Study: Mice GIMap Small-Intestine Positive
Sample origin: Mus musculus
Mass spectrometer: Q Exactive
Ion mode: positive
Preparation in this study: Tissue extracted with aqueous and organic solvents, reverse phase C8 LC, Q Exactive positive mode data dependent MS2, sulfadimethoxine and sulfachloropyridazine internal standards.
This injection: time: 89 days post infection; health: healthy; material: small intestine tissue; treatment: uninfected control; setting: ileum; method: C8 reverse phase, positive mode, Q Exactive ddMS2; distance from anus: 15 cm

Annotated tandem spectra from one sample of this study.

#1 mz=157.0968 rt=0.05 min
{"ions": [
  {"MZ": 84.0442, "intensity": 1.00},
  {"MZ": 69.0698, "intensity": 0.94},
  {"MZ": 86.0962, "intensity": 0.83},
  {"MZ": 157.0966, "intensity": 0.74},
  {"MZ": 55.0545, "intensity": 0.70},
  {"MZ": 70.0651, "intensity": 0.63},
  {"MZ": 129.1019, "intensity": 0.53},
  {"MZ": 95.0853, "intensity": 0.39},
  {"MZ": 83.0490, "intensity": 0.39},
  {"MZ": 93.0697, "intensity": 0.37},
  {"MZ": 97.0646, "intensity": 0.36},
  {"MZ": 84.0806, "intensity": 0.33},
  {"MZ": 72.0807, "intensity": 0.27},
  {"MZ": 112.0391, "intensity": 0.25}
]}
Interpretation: The ion is C7H13N2O2+.
Peaks:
55.0545: C4H7+
69.0698: C5H9+ (loss of C2H4N2O2)
70.0651: C4H8N+ (loss of C3H5NO2)
72.0807: C4H10N+ (loss of C3H3NO2)
83.0490: C5H7O+ (loss of C2H6N2O)
84.0442: C4H6NO+ (loss of C3H7NO)
84.0806: C5H10N+ (loss of C2H3NO2)
86.0962: C5H12N+ (loss of C2HNO2)
97.0646: C6H9O+ (loss of CH4N2O)
112.0391: C5H6NO2+ (loss of C2H7N)
129.1019: C6H13N2O+ (loss of CO)
157.0966: C7H13N2O2+ precursor

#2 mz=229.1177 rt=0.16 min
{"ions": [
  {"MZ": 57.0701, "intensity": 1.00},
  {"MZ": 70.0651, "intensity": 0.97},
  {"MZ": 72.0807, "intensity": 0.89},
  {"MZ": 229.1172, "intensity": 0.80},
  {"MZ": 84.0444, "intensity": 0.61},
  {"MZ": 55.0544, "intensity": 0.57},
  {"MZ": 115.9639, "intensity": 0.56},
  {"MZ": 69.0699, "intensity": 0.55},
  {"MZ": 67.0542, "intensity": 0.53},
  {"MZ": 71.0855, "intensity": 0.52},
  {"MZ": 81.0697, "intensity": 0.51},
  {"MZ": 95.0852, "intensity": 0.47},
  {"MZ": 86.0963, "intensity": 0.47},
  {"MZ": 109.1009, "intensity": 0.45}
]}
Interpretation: The ion is C10H17N2O4+.
Peaks:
55.0544: C4H7+
57.0701: C4H9+
67.0542: C5H7+
69.0699: C5H9+
70.0651: C4H8N+
71.0855: C5H11+
72.0807: C4H10N+
81.0697: C6H9+
84.0444: C4H6NO+
86.0963: C5H12N+
95.0852: C7H11+
109.1009: C8H13+
229.1172: C10H17N2O4+ precursor

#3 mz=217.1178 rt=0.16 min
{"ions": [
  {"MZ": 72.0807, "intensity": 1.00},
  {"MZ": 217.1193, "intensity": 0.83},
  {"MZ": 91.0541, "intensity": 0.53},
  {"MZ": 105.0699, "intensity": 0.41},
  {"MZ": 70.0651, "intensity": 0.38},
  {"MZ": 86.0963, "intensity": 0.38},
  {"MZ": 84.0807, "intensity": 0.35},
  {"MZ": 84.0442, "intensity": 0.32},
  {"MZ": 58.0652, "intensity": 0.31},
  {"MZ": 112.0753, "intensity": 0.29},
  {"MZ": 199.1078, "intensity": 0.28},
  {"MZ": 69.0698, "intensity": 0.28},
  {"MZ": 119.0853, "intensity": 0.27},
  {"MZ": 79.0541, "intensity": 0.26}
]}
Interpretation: The ion is C9H17N2O4+.
Peaks:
58.0652: C3H8N+
69.0698: C5H9+
70.0651: C4H8N+
72.0807: C4H10N+
79.0541: C6H7+
84.0442: C4H6NO+
84.0807: C5H10N+
86.0963: C5H12N+
91.0541: C7H7+
105.0699: C8H9+
112.0753: C6H10NO+
199.1078: C9H15N2O3+ (loss of H2O)
217.1193: C9H17N2O4+ precursor

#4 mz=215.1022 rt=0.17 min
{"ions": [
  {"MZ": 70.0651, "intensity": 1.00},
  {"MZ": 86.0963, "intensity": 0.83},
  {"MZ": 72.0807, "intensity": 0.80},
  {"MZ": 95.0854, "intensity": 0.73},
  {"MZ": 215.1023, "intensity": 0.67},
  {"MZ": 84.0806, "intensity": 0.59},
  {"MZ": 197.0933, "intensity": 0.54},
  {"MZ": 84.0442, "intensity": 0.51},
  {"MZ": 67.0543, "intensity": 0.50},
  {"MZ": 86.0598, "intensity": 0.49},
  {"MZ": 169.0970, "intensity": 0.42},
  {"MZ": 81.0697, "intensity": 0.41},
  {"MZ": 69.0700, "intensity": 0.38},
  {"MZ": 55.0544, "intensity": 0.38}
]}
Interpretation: Ion C9H15N2O4+, likely [M+H]+ of C9H14N2O4; structure open.
Peaks:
55.0544: C4H7+
67.0543: C5H7+
69.0700: C5H9+
70.0651: C4H8N+
72.0807: C4H10N+
81.0697: C6H9+
84.0442: C4H6NO+
84.0806: C5H10N+
86.0598: C4H8NO+
86.0963: C5H12N+
95.0854: C7H11+
169.0970: C8H13N2O2+ (loss of CH2O2)
215.1023: C9H15N2O4+ precursor

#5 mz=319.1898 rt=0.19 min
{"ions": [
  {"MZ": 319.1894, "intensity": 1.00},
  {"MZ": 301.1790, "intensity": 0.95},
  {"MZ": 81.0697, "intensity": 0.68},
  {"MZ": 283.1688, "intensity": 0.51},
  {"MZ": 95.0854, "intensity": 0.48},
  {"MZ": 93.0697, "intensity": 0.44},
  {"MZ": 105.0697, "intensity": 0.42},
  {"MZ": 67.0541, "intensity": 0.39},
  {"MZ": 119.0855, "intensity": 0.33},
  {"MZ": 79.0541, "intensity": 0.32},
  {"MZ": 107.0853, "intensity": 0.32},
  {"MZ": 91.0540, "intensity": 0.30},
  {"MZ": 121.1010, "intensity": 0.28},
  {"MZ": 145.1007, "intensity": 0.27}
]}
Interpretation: The ion is C19H27O4+.
Peaks:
67.0541: C5H7+
79.0541: C6H7+
81.0697: C6H9+
91.0540: C7H7+
93.0697: C7H9+
95.0854: C7H11+
105.0697: C8H9+
107.0853: C8H11+
119.0855: C9H11+
121.1010: C9H13+
145.1007: C11H13+
283.1688: C19H23O2+ (loss of 2 H2O)
301.1790: C19H25O3+ (loss of H2O)
319.1894: C19H27O4+ precursor

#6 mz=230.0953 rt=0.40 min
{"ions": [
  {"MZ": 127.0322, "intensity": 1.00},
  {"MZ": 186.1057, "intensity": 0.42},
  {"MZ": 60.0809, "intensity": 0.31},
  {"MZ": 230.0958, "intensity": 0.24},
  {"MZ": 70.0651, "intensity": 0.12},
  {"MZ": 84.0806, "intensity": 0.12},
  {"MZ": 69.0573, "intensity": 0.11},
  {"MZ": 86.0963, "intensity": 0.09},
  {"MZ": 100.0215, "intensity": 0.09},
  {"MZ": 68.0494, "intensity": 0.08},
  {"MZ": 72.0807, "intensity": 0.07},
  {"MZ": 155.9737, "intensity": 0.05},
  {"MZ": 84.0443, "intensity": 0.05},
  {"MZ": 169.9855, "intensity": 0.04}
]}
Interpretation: Level 3: C9H15N3O2S | [M+H]+ | Ergothioneine or isomer | C[N+](C)(C)C(Cc1c[nH]c(=S)[nH]1)C(=O)[O-]. (Organic acids and derivatives / Carboxylic acids and derivatives).
Peaks:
60.0809: C3H10N+
68.0494: C4H6N+
100.0215: C4H6NS+
127.0322: C5H7N2S+
186.1057: C8H16N3S+ (loss of CO2)
230.0958: C9H16N3O2S+ precursor

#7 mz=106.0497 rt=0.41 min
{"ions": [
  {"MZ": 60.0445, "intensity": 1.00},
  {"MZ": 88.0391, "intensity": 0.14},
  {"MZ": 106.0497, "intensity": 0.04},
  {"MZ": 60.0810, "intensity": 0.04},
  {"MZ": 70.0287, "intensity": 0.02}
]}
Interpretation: The ion is C3H8NO3+. Likely class: Carboxylic acids and derivatives.
Peaks:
60.0445: C2H6NO+ (loss of CH2O2)
88.0391: C3H6NO2+ (loss of H2O)
106.0497: C3H8NO3+ precursor

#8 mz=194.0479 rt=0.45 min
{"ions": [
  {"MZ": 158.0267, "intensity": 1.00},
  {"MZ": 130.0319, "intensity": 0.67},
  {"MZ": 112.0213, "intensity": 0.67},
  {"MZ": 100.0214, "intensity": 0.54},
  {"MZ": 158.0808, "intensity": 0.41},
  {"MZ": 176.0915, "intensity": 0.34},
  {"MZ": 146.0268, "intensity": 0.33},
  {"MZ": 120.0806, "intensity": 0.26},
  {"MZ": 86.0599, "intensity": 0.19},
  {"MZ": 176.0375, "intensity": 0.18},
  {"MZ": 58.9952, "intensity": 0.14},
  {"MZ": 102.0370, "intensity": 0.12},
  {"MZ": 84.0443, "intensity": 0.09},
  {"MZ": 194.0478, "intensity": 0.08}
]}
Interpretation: Ion C6H12NO4S+, likely [M+H]+ of C6H11NO4S; structure open. Likely class: Carboxylic acids and derivatives.
Peaks:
58.9952: C2H3S+
84.0443: C4H6NO+
86.0599: C4H8NO+
100.0214: C4H6NS+ (loss of C2H6O4)
102.0370: C4H8NS+ (loss of C2H4O4)
112.0213: C5H6NS+ (loss of CH6O4)
130.0319: C5H8NOS+ (loss of CH2O2 + H2O)
146.0268: C5H8NO2S+ (loss of CH4O2)
158.0267: C6H8NO2S+ (loss of 2 H2O)
176.0375: C6H10NO3S+ (loss of H2O)
194.0478: C6H12NO4S+ precursor
Possible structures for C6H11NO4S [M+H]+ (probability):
2-(1,2-dihydroxyethyl)-1,3-thiazolidine-4-carboxylic acid, O=C(O)C1CSC(C(O)CO)N1 (0.16)
something else (0.84)

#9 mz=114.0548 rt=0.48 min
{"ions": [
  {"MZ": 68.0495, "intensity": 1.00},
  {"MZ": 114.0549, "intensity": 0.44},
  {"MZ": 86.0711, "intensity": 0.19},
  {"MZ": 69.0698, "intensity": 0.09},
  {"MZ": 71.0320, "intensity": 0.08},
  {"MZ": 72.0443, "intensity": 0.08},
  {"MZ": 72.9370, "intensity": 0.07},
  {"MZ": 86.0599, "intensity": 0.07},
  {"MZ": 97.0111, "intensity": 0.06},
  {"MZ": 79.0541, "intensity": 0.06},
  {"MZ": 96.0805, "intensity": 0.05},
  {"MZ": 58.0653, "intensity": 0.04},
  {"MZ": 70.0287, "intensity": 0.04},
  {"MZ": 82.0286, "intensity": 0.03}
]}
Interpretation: The ion is C5H8NO2+. Likely class: Carboxylic acids and derivatives.
Peaks:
68.0495: C4H6N+ (loss of CH2O2)
72.0443: C3H6NO+ (loss of C2H2O)
86.0599: C4H8NO+ (loss of CO)
114.0549: C5H8NO2+ precursor
Possible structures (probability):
1-Pyrroline-5-carboxylic acid, O=C(O)C1CCC=N1 as [M+H]+ (0.35)
4-hydroxyproline, O=C(O)C1CC(O)CN1 as [M+H-H2O]+ (0.05)
Propargylglycine, C#CCC(N)C(=O)O as [M+H]+ (0.04)
Acetic acid, 2-(prop-2-ynylamino)-, C#CCNCC(=O)O as [M+H]+ (0.03)
something else (0.53)

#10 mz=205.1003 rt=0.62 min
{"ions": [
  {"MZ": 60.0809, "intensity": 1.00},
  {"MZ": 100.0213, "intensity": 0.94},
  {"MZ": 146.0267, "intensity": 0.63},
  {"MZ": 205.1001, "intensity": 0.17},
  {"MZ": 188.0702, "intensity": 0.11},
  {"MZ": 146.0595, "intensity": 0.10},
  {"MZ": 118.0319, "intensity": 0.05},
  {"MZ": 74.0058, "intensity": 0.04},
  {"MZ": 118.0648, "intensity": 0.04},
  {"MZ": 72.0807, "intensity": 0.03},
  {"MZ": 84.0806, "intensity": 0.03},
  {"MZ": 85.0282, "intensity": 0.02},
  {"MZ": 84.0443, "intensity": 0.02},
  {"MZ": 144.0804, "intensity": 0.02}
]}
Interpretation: Best ion formula, uncertain: C8H17N2O2S+. Likely class: Carboxylic acids and derivatives.
Peaks:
60.0809: C3H10N+
74.0058: C2H4NS+
100.0213: C4H6NS+
118.0319: C4H8NOS+ (loss of C4H9NO)
146.0267: C5H8NO2S+ (loss of C3H9N)
205.1001: C8H17N2O2S+ precursor
Possible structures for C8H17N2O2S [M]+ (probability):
C[N+](C)(C)CC1NC(C(=O)O)CS1 (in silico) (0.17)
something else (0.83)

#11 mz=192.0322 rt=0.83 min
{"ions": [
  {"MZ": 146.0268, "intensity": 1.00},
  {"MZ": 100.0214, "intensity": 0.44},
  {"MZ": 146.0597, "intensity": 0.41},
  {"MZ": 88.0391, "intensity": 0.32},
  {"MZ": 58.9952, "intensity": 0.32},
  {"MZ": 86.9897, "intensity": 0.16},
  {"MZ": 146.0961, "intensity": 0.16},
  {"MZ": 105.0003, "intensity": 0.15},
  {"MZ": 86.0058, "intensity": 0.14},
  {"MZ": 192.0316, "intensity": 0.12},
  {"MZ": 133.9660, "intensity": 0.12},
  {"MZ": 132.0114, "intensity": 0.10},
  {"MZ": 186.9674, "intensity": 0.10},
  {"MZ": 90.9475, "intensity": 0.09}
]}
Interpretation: Ion C6H10NO4S+, likely [M+H]+ of C6H9NO4S; structure open. Likely class: Carboxylic acids and derivatives.
Peaks:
58.9952: C2H3S+
86.0058: C3H4NS+
86.9897: C3H3OS+
88.0391: C3H6NO2+
100.0214: C4H6NS+ (loss of C2H4O4)
105.0003: C3H5O2S+ (loss of C3H5NO2)
132.0114: C4H6NO2S+ (loss of C2H4O2)
146.0268: C5H8NO2S+ (loss of CH2O2)
192.0316: C6H10NO4S+ precursor
Possible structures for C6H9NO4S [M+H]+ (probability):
2-methyl-1,3-thiazolidine-2,4-dicarboxylic acid, CC1(C(=O)O)NC(C(=O)O)CS1 (0.46)
2-(carboxymethyl)-1,3-thiazolidine-4-carboxylic acid, O=C(O)CC1NC(C(=O)O)CS1 (0.09)
thiomorpholine-3,5-dicarboxylic acid, O=C(O)C1CSCC(C(=O)O)N1 (0.06)
2-methyl-1,3-thiazolidine-2,5-dicarboxylic acid, CC1(C(=O)O)NCC(C(=O)O)S1 (0.05)
something else (0.34)

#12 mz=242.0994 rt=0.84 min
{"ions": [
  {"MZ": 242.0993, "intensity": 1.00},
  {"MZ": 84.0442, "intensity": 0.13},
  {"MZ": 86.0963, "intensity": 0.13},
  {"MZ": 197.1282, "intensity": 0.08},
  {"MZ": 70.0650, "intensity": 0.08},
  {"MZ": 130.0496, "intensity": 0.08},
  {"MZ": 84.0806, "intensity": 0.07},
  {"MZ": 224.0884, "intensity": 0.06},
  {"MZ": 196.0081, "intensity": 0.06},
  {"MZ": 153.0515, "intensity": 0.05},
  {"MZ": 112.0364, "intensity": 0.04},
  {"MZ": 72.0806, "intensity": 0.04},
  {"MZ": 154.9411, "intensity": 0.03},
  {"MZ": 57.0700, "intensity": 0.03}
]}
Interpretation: Ion C9H17NNaO5+, likely [M+Na]+ of C9H17NO5; structure open.
Peaks:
57.0700: C4H9+
70.0650: C4H8N+
72.0806: C4H10N+
84.0442: C4H6NO+
84.0806: C5H10N+
86.0963: C5H12N+
112.0364: C3H7NNaO2+
130.0496: C5H8NO3+
153.0515: C6H10NaO3+ (loss of C3H7NO2)
224.0884: C9H15NNaO4+ (loss of H2O)
242.0993: C9H17NNaO5+ precursor
Possible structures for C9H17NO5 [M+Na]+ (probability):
pantothenic acid, CC(C)(CO)C(O)C(=O)NCCC(=O)O (0.36)
CC(C)(CO)C(O)C(=O)OCCC(N)=O (0.04)
something else (0.60)
